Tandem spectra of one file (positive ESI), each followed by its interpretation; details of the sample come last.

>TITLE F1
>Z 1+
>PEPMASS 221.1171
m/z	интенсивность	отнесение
221.116	0.17	C13H17O3+ precursor
203.106	0.43	C13H15O2+
203.070	0.05
185.096	0.05	C13H13O+
161.096	0.05	C11H13O+
157.101	0.05	C12H13+
133.065	1.00	C9H9O+
121.065	0.27	C8H9O+
107.049	0.07	C7H7O+
105.034	0.38	C7H5O+
101.060	0.07	C5H9O2+
100.076	0.05
91.054	0.04	C7H7+
83.049	0.38	C5H7O+
Assignment: The ion is C13H17O3+. Estimated probability 1.00. It comes off at 136 s.

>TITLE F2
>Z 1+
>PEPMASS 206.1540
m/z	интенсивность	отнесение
206.154	0.50	C13H20NO+ precursor
112.076	0.06	C6H10NO+
107.049	1.00	C7H7O+
100.112	0.66	C6H14N+
Assignment: Likely formula C13H19NO ([M+H]+, ion C13H20NO+). Class: Phenols. Estimated probability 0.98. It comes off at 138 s.
Structure candidates for C13H19NO [M+H]+, most likely first: 2-[(cyclohexylamino)methyl]phenol, Oc1ccccc1CNC1CCCCC1: 0.46 | other: 0.54

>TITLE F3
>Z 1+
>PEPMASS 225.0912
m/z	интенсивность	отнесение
225.091	1.00	C15H13O2+ precursor
210.068	0.23	C14H10O2+•
207.102	0.10
207.080	0.23	C15H11O+
197.096	0.28	C14H13O+
197.060	0.13	C13H9O2+
189.090	0.09
184.133	0.34
182.073	0.22	C13H10O+•
179.106	0.09
179.086	0.46	C14H11+
178.078	0.10	C14H10+•
165.091	0.09
161.096	0.17
155.070	0.29
147.081	0.10
137.060	0.29	C8H9O2+
119.049	0.23	C8H7O+
111.044	0.16	C6H7O2+
109.065	0.14	C7H9O+
91.054	0.18	C7H7+
81.070	0.11
Assignment: The ion is C15H13O2+. Estimated probability 1.00. It comes off at 140 s.

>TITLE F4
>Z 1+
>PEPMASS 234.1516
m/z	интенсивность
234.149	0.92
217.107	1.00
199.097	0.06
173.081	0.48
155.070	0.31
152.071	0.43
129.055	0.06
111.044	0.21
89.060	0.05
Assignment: Not annotated. It comes off at 140 s.

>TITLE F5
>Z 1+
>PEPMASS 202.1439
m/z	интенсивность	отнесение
185.117	0.10	C10H17O3+
184.133	1.00	C10H18NO2+
167.107	0.74	C10H15O2+
156.139	0.08
149.096	0.26	C10H13O+
139.112	0.05	C9H15O+
135.080	0.05
125.096	0.07	C8H13O+
121.101	0.12	C9H13+
109.065	0.05	C7H9O+
107.086	0.33	C8H11+
102.091	0.36
Assignment: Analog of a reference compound (NCC1(CC(=O)O)CC2CCC2C1); mass difference +18.0106, +H2O. 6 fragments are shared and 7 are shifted. Ion formula C10H20NO3+. Treat the relationship as a lead only. It comes off at 140 s.

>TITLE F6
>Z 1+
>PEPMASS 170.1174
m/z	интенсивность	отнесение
170.118	0.92	C9H16NO2+ precursor
153.091	0.05	C9H13O2+
146.982	0.34
139.075	0.05	C8H11O2+
129.110	0.04
128.971	0.11
123.966	0.05
114.056	0.05	C5H8NO2+
113.060	1.00	C6H9O2+
112.077	0.08	C6H10NO+
111.080	0.06	C7H11O+
111.045	0.04	C6H7O2+
110.068	0.14
109.065	0.04	C7H9O+
105.955	0.05
95.049	0.37	C6H7O+
85.065	0.17	C5H9O+
83.086	0.06	C6H11+
82.074	0.05
81.070	0.04	C6H9+
Assignment: The ion is C9H16NO2+. Estimated probability 0.99. It comes off at 140 s.

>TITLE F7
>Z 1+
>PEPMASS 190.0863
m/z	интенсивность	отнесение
190.086	0.13	C11H12NO2+ precursor
172.076	0.36	C11H10NO+
166.943	0.12
144.081	0.69	C10H10N+
130.065	1.00	C9H8N+
118.065	0.21	C8H8N+
108.081	0.05	C7H10N+
107.906	0.04
91.054	0.48	C7H7+
Assignment: Likely formula C11H11NO2 ([M+H]+, ion C11H12NO2+). Class: Indoles and derivatives. Estimated probability 0.88. It comes off at 141 s.
Structure candidates for C11H11NO2 [M+H]+, most likely first: 2-hydroxy-3-(1H-indol-3-yl)propanal, O=CC(O)Cc1c[nH]c2ccccc12: 0.25 | 2-hydroxy-3-(1H-indol-2-yl)propanal, O=CC(O)Cc1cc2ccccc2[nH]1: 0.05 | other: 0.70

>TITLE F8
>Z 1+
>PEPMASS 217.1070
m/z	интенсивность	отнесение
217.107	0.85	C10H17O5+ precursor
199.097	0.11	C10H15O4+
173.081	0.95	C8H13O4+
155.070	1.00	C8H11O3+
147.092	0.06
129.055	0.22	C6H9O3+
127.075	0.05	C7H11O2+
111.044	0.64	C6H7O2+
101.060	0.14	C5H9O2+
89.060	0.12	C4H9O2+
83.049	0.12	C5H7O+
Assignment: The ion is C10H17O5+. Estimated probability 0.99. It comes off at 141 s.

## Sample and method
Sample origin: Marinobacter
Instrument: Q Exactive
Preparation in this study: C18 reversed-phase UHPLC on a Thermo Q Exactive, positive polarity data-dependent MS/MS.
Treatment: iron 3 mM
Study: Bacterial inhibitory zone exp 20190118
